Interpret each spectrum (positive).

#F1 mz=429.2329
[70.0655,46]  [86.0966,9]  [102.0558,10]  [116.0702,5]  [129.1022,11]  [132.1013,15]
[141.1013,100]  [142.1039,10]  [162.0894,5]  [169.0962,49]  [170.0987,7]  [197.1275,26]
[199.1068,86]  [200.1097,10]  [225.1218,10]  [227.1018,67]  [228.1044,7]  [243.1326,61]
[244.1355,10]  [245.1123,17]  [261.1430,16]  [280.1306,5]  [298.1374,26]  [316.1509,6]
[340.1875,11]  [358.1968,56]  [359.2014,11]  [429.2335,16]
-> C19H33N4O7+; most likely C19H32N4O7 as [M+H]+. No structure assigned. Confidence 0.91. Retention 2.4 min.
Chance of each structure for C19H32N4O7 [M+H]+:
CC(C)CC(NC(=O)C(CCC(=O)O)NC(=O)C1CCCN1C(=O)C(C)N)C(=O)O (in silico) (10%)
CCC(C)C(NC(=O)C(CCC(=O)O)NC(=O)C1CCCN1C(=O)C(C)N)C(=O)O (in silico) (6%)
other (84%)
Annotated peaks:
70.0655 = C4H8N+
86.0966 = C5H12N+
116.0702 = C5H10NO2+
129.1022 = C6H13N2O+
132.1013 = C6H14NO2+
141.1013 = C7H13N2O+
169.0962 = C8H13N2O2+
197.1275 = C10H17N2O2+
199.1068 = C9H15N2O3+
225.1218 = C11H17N2O3+
227.1018 = C10H15N2O4+
243.1326 = C11H19N2O4+ (loss of C8H14N2O3)
245.1123 = C10H17N2O5+ (loss of C9H16N2O2)
261.1430 = C11H21N2O5+ (loss of C8H12N2O2)
298.1374 = C13H20N3O5+ (loss of C6H13NO2)
358.1968 = C16H28N3O6+ (loss of C3H5NO)
429.2335 = C19H33N4O7+ precursor

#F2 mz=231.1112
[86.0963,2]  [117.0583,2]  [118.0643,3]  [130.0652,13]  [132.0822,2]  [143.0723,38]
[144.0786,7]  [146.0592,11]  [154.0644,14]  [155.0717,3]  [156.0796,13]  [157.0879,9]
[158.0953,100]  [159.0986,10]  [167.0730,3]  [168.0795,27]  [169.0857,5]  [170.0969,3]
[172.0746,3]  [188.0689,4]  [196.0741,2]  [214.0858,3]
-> [M+H]+, C13H14N2O2, CC1NC(C(=O)O)Cc2c1[nH]c1ccccc21, Tetrahydroharman-3-carboxylic acid [level 2]. (Alkaloids and derivatives > Harmala alkaloids). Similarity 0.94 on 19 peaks. Retention 2.4 min.
Annotated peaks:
118.0643 = C8H8N+ (loss of C5H7NO2)
130.0652 = C9H8N+ indolylmethyl (quinolinium)
143.0723 = C10H9N+•
146.0592 = C9H8NO+ (loss of C4H7NO)
154.0644 = C11H8N+ (loss of C2H7NO2)
156.0796 = C11H10N+ (loss of C2H5NO2)
158.0953 = C11H12N+ (loss of C2H3NO2)
168.0795 = C12H10N+ (loss of CH5NO2)
170.0969 = C12H12N+ (loss of CH3NO2)
188.0689 = C11H10NO2+ (loss of C2H5N)
196.0741 = C13H10NO+ (loss of H2O + NH3)
214.0858 = C13H12NO2+ (loss of NH3)

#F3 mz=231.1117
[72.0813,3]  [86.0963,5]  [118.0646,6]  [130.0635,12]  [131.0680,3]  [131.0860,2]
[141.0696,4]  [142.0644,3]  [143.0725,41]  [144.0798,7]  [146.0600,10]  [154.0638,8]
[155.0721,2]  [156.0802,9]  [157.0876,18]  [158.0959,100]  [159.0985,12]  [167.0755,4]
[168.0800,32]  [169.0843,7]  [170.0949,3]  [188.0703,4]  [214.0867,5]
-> C13H14N2O2, seen as [M+H]+. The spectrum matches Tetrahydroharman-3-carboxylic acid, c1cccc2c3c([nH]c12)C(C)NC(C(=O)O)C3 (MSI level 2). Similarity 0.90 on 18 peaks. Retention 2.4 min.
Annotated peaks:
118.0646 = C8H8N+ (loss of C5H7NO2)
130.0635 = C9H8N+ indolylmethyl (quinolinium)
142.0644 = C10H8N+ (loss of C3H7NO2)
143.0725 = C10H9N+•
144.0798 = C10H10N+ (loss of C3H5NO2)
146.0600 = C9H8NO+ (loss of C4H7NO)
154.0638 = C11H8N+ (loss of C2H7NO2)
156.0802 = C11H10N+ (loss of C2H5NO2)
157.0876 = C11H11N+•
158.0959 = C11H12N+ (loss of C2H3NO2)
168.0800 = C12H10N+ (loss of CH5NO2)
170.0949 = C12H12N+ (loss of CH3NO2)
188.0703 = C11H10NO2+ (loss of C2H5N)
214.0867 = C13H12NO2+ (loss of NH3)

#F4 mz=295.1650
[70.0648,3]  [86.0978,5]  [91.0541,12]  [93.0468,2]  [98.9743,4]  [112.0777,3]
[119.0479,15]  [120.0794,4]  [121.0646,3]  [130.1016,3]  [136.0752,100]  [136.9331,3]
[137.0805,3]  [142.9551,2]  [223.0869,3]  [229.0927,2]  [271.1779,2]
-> [M+H]+ of C15H22N2O4: H-Tyr-Leu-OH, CC(C)CC(NC(=O)C(N)Cc1ccc(O)cc1)C(=O)O, or an isomer much like it. Likely class: Carboxylic acids and derivatives. Confidence 0.91. Retention 2.4 min.
Chance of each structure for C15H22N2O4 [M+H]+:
H-Tyr-Leu-OH, CC(C)CC(NC(=O)C(N)Cc1ccc(O)cc1)C(=O)O (39%)
H-Tyr-Ile-OH, CCC(C)C(NC(=O)C(N)Cc1ccc(O)cc1)C(=O)O (9%)
other (52%)
Annotated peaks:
91.0541 = C7H7+
119.0479 = C8H7O+ (loss of C7H16N2O3)
136.0752 = C8H10NO+ (loss of C7H13NO3)

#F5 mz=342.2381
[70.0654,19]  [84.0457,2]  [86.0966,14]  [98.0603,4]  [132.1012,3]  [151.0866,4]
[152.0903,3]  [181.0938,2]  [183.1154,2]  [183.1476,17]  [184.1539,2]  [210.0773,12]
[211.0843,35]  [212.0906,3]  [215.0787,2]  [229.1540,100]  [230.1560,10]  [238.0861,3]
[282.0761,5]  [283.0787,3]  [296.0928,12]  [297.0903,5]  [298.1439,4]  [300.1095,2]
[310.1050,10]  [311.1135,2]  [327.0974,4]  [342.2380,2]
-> [M+H]+ of C17H31N3O4: diprotin A, CCC(C)C(N)C(=O)N1CCCC1C(=O)NC(C(=O)O)C(C)CC, or an isomer much like it. Likely class: Carboxylic acids and derivatives. Confidence 0.95. Retention 2.5 min.
Chance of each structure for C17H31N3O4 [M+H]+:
diprotin A, CCC(C)C(N)C(=O)N1CCCC1C(=O)NC(C(=O)O)C(C)CC (34%)
Ile-Pro-Leu, CCC(C)C(N)C(=O)N1CCCC1C(=O)NC(CC(C)C)C(=O)O (9%)
Leu-Pro-Ile, CCC(C)C(NC(=O)C1CCCN1C(=O)C(N)CC(C)C)C(=O)O (6%)
other (51%)
Annotated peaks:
70.0654 = C4H8N+
86.0966 = C5H12N+
151.0866 = C8H11N2O+ (loss of C9H21NO3)
183.1476 = C10H19N2O+ (loss of C7H13NO3)
211.0843 = C10H13NO4+•
229.1540 = C11H21N2O3+ (loss of C6H11NO)
342.2380 = C17H32N3O4+ precursor

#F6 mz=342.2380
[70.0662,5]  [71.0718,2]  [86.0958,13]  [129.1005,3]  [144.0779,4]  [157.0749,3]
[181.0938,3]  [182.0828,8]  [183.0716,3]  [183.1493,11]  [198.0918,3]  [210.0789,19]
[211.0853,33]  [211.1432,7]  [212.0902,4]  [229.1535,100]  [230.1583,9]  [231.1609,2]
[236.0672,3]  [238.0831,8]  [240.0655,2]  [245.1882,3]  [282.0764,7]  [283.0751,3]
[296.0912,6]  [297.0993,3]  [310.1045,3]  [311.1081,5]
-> [M+H]+ of C17H31N3O4: diprotin A, CCC(C)C(N)C(=O)N1CCCC1C(=O)NC(C(=O)O)C(C)CC, or an isomer much like it. Confidence 0.94. Retention 2.6 min.
Chance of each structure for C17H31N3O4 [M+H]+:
diprotin A, CCC(C)C(N)C(=O)N1CCCC1C(=O)NC(C(=O)O)C(C)CC (34%)
Ile-Pro-Leu, CCC(C)C(N)C(=O)N1CCCC1C(=O)NC(CC(C)C)C(=O)O (9%)
Leu-Pro-Ile, CCC(C)C(NC(=O)C1CCCN1C(=O)C(N)CC(C)C)C(=O)O (6%)
other (51%)
Annotated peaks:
86.0958 = C5H12N+
183.1493 = C10H19N2O+ (loss of C7H13NO3)
211.1432 = C11H19N2O2+ (loss of C6H13NO2)
229.1535 = C11H21N2O3+ (loss of C6H11NO)

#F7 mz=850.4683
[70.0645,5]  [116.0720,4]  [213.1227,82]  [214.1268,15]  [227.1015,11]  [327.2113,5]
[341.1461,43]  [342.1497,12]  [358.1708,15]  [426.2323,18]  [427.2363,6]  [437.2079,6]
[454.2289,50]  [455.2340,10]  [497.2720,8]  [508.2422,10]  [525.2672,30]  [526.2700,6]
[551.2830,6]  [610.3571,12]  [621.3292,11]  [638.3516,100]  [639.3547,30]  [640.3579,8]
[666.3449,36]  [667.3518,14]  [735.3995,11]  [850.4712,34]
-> No annotation. Retention 2.7 min.

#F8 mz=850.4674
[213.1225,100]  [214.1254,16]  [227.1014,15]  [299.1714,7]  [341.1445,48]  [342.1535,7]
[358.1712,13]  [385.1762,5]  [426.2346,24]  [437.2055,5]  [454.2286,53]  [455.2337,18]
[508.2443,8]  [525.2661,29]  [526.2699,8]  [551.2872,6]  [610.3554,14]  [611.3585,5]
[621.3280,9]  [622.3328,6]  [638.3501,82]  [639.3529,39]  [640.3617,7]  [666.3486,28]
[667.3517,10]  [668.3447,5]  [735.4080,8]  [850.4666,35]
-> No confident match or formula. Retention 2.7 min.

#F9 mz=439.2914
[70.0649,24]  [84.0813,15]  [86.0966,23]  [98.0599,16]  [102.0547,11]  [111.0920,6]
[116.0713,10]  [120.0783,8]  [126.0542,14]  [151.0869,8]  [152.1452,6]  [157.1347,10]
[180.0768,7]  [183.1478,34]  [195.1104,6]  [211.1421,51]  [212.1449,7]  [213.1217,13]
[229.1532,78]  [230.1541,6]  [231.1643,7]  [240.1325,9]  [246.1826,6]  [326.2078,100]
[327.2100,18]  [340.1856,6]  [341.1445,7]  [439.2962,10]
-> C22H39N4O5+; most likely C22H38N4O5 as [M+H]+. No structure assigned. Confidence 0.94. Retention 2.8 min.
Annotated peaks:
70.0649 = C4H8N+
84.0813 = C5H10N+
86.0966 = C5H12N+
98.0599 = C5H8NO+
102.0547 = C4H8NO2+
111.0920 = C6H11N2+
116.0713 = C5H10NO2+
126.0542 = C6H8NO2+
151.0869 = C8H11N2O+
180.0768 = C8H10N3O2+
183.1478 = C10H19N2O+
195.1104 = C10H15N2O2+
211.1421 = C11H19N2O2+
213.1217 = C10H17N2O3+
229.1532 = C11H21N2O3+
240.1325 = C11H18N3O3+ (loss of C11H21NO2)
340.1856 = C16H26N3O5+ (loss of C6H13N)

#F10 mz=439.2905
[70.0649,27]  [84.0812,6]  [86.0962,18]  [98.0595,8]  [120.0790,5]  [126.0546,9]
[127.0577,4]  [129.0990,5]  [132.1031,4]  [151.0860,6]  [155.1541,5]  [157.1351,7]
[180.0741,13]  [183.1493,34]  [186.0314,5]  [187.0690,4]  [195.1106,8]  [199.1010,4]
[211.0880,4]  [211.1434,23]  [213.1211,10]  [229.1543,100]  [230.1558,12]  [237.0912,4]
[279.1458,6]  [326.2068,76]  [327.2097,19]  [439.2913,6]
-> C22H39N4O5+; most likely C22H38N4O5 as [M+H]+. No structure assigned. Likely class: Polypeptides. Confidence 0.93. Retention 2.8 min.
Chance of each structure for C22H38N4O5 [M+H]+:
CC(C)CC(N)C(=O)N1CCCC1C(=O)N1CCCC1C(=O)NC(CC(C)C)C(=O)O (12%)
CCC(C)C(NC(=O)C1CCCN1C(=O)C1CCCN1C(=O)C(N)CC(C)C)C(=O)O (in silico) (7%)
CCC(C)C(N)C(=O)N1CCCC1C(=O)N1CCCC1C(=O)NC(C(=O)O)C(C)CC (in silico) (4%)
other (77%)
Annotated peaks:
70.0649 = C4H8N+
84.0812 = C5H10N+
86.0962 = C5H12N+
98.0595 = C5H8NO+
120.0790 = C8H10N+
126.0546 = C6H8NO2+
151.0860 = C8H11N2O+
155.1541 = C9H19N2+
183.1493 = C10H19N2O+
187.0690 = C7H11N2O4+
195.1106 = C10H15N2O2+
211.1434 = C11H19N2O2+
213.1211 = C10H17N2O3+
229.1543 = C11H21N2O3+
326.2068 = C16H28N3O4+ (loss of C6H11NO)
439.2913 = C22H39N4O5+ precursor

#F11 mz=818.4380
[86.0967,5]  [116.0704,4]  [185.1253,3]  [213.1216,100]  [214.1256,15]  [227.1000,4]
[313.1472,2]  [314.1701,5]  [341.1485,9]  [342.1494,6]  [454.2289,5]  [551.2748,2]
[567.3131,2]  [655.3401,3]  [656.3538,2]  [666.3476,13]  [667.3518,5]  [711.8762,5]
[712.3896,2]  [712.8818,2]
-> Unknown. Retention 3.0 min.

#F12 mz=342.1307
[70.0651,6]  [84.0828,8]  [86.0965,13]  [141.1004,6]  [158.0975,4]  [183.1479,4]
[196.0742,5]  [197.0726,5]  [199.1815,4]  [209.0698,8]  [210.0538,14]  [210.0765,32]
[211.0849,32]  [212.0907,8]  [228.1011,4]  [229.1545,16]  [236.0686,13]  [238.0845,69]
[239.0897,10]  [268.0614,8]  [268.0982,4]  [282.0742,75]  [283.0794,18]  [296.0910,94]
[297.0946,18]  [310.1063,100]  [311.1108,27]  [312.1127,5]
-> Composition C19H20NO5+; not identified further. Confidence 0.98. Retention 3.1 min.
Annotated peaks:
70.0651 = C4H8N+
86.0965 = C5H12N+
196.0742 = C13H10NO+ (loss of C6H10O4)
210.0538 = C13H8NO2+ (loss of C6H12O3)
210.0765 = C10H12NO4+ (loss of C9H8O)
236.0686 = C15H10NO2+ (loss of C4H10O3)
238.0845 = C15H12NO2+ (loss of C4H8O3)
282.0742 = C16H12NO4+ (loss of C3H8O)
296.0910 = C17H14NO4+ (loss of C2H6O)
310.1063 = C18H16NO4+ (loss of CH4O)

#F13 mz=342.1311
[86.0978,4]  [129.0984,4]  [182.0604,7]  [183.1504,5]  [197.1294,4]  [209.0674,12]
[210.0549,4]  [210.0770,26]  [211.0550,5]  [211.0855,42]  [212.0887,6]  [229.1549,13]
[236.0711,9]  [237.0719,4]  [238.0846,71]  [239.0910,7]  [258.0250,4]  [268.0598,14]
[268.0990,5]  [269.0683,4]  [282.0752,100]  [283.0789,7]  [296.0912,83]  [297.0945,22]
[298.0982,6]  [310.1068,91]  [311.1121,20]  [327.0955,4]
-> Composition C19H20NO5+; not identified further. Confidence 0.98. Retention 3.1 min.
Annotated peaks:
182.0604 = C12H8NO+ (loss of C7H12O4)
209.0674 = C10H11NO4+•
236.0711 = C15H10NO2+ (loss of C4H10O3)
238.0846 = C15H12NO2+ (loss of C4H8O3)
268.0598 = C15H10NO4+ (loss of C4H10O)
282.0752 = C16H12NO4+ (loss of C3H8O)
296.0912 = C17H14NO4+ (loss of C2H6O)
310.1068 = C18H16NO4+ (loss of CH4O)

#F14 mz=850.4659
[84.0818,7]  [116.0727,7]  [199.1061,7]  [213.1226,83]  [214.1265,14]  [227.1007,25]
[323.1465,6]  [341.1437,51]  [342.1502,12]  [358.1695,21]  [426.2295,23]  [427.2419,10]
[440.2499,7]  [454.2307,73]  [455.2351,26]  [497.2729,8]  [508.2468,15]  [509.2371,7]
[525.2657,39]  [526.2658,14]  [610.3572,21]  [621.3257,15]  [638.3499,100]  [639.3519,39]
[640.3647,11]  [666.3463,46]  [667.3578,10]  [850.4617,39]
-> Unassigned. Retention 3.1 min.

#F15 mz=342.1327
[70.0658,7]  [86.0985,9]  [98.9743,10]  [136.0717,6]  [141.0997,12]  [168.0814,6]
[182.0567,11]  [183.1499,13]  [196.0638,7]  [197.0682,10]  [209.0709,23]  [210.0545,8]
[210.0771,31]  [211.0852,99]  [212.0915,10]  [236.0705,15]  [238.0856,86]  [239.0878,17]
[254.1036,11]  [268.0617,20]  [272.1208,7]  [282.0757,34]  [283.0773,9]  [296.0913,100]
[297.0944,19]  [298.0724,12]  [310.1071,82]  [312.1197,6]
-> Composition C19H20NO5+; not identified further. Confidence 0.98. Retention 3.4 min.
Annotated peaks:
70.0658 = C4H8N+
182.0567 = C9H10O4+•
210.0545 = C13H8NO2+ (loss of C6H12O3)
236.0705 = C15H10NO2+ (loss of C4H10O3)
238.0856 = C15H12NO2+ (loss of C4H8O3)
282.0757 = C16H12NO4+ (loss of C3H8O)
296.0913 = C17H14NO4+ (loss of C2H6O)
310.1071 = C18H16NO4+ (loss of CH4O)
312.1197 = C18H18NO4+ (loss of CH2O)

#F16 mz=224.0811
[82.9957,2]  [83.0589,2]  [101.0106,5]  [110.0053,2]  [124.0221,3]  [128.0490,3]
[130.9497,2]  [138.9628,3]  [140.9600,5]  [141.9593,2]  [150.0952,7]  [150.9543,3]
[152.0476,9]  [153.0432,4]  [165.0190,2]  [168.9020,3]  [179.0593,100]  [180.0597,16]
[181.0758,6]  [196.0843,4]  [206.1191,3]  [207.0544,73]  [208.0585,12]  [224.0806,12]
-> [M+H]+ of C13H9N3O: phenazine-1-carboxamide, NC(=O)c1cccc2nc3ccccc3nc12. Likely class: Diazanaphthalenes. Confidence 0.92. Retention 3.8 min.
Chance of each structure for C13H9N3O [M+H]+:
phenazine-1-carboxamide, NC(=O)c1cccc2nc3ccccc3nc12 (92%)
other (8%)
Annotated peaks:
152.0476 = C11H6N+ (loss of C2H4N2O)
179.0593 = C12H7N2+ (loss of CH3NO)
181.0758 = C12H9N2+ (loss of HNCO)
207.0544 = C13H7N2O+ (loss of NH3)
224.0806 = C13H10N3O+ precursor

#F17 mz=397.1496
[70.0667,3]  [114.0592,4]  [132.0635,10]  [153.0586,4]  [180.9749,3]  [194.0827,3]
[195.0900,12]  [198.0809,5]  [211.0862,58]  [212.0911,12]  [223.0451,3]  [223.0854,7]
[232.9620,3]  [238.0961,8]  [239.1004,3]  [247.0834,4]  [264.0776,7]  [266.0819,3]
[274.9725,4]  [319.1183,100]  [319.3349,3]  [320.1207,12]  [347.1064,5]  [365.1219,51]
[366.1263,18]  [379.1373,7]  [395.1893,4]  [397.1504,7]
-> No confident match or formula. Retention 3.8 min.

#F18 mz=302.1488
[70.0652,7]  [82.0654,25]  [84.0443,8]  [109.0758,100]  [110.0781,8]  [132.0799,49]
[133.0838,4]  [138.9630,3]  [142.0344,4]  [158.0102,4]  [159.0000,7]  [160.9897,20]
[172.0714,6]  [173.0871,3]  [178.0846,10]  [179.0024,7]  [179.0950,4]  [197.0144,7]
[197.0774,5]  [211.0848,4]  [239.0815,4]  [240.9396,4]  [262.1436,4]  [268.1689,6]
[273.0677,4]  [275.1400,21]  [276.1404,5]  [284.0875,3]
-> C16H20N3O3+; most likely C16H19N3O3 as [M+H]+. No structure assigned. Likely class: Carboxylic acids and derivatives. Confidence 0.95. Retention 3.8 min.
Chance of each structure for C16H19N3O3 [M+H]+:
N#CCN1CCCC1C(=O)NC(Cc1ccccc1)C(=O)O (in silico) (22%)
other (78%)
Annotated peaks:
70.0652 = C4H8N+
82.0654 = C5H8N+
84.0443 = C4H6NO+
109.0758 = C6H9N2+ (loss of C10H11NO3)
132.0799 = C9H10N+ (loss of C7H10N2O3)
172.0714 = C6H10N3O3+ (loss of C10H10)
178.0846 = C10H12NO2+ (loss of C6H8N2O)

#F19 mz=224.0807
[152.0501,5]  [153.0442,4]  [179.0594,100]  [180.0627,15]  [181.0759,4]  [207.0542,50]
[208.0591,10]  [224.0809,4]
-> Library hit: phenazine-1-carboxamide; C13H9N3O; [M+H]+; NC(=O)c1cccc2nc3ccccc3nc12. Stereochemistry is not determined. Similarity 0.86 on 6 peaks. Retention 3.9 min.
Annotated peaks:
179.0594 = C12H7N2+ (loss of CH3NO)
207.0542 = C13H7N2O+ (loss of NH3)
224.0809 = C13H10N3O+ precursor

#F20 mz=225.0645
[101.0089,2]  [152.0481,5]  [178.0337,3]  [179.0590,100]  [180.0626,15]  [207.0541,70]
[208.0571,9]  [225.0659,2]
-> [M+H]+, C13H8N2O2, O=C(O)c1cccc2nc3ccccc3nc12, phenazine-1-carboxylic acid [level 2]. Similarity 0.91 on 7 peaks. Retention 4.0 min.
Annotated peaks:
152.0481 = C11H6N+ (loss of C2H3NO2)
179.0590 = C12H7N2+ (loss of CH2O2)
207.0541 = C13H7N2O+ (loss of H2O)
225.0659 = C13H9N2O2+ precursor

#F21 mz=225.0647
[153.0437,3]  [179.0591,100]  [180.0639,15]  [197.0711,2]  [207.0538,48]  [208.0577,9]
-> [M+H]+, C13H8N2O2, c1cccc2nc3c(C(=O)O)cccc3nc12, phenazine-1-carboxylic acid [level 2]. Compound class: Organoheterocyclic compounds / Diazanaphthalenes. Retention 4.0 min.
Annotated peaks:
179.0591 = C12H7N2+ (loss of CH2O2)
197.0711 = C12H9N2O+ (loss of CO)
207.0538 = C13H7N2O+ (loss of H2O)

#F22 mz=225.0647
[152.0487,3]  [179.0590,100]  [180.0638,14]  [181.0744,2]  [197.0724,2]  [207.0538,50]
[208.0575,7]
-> Neutral formula C13H8N2O2 ([M+H]+); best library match phenazine-1-carboxylic acid, SMILES O=C(O)c1cccc2nc3ccccc3nc12. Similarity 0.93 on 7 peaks. Retention 4.0 min.
Annotated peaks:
152.0487 = C11H6N+ (loss of C2H3NO2)
179.0590 = C12H7N2+ (loss of CH2O2)
207.0538 = C13H7N2O+ (loss of H2O)

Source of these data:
Source: Pseudomonas aeruginosa
Acquired on: impact
Preparation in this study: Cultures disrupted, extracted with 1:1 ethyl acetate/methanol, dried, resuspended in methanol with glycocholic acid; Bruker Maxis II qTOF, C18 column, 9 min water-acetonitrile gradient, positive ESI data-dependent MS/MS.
Porcine gastric mucin % w/v: 1
Setting: static 24-well plate, 37 C
Strain: PAO1
Time: 72 h
Medium: Cordwell artificial sputum medium
Dataset: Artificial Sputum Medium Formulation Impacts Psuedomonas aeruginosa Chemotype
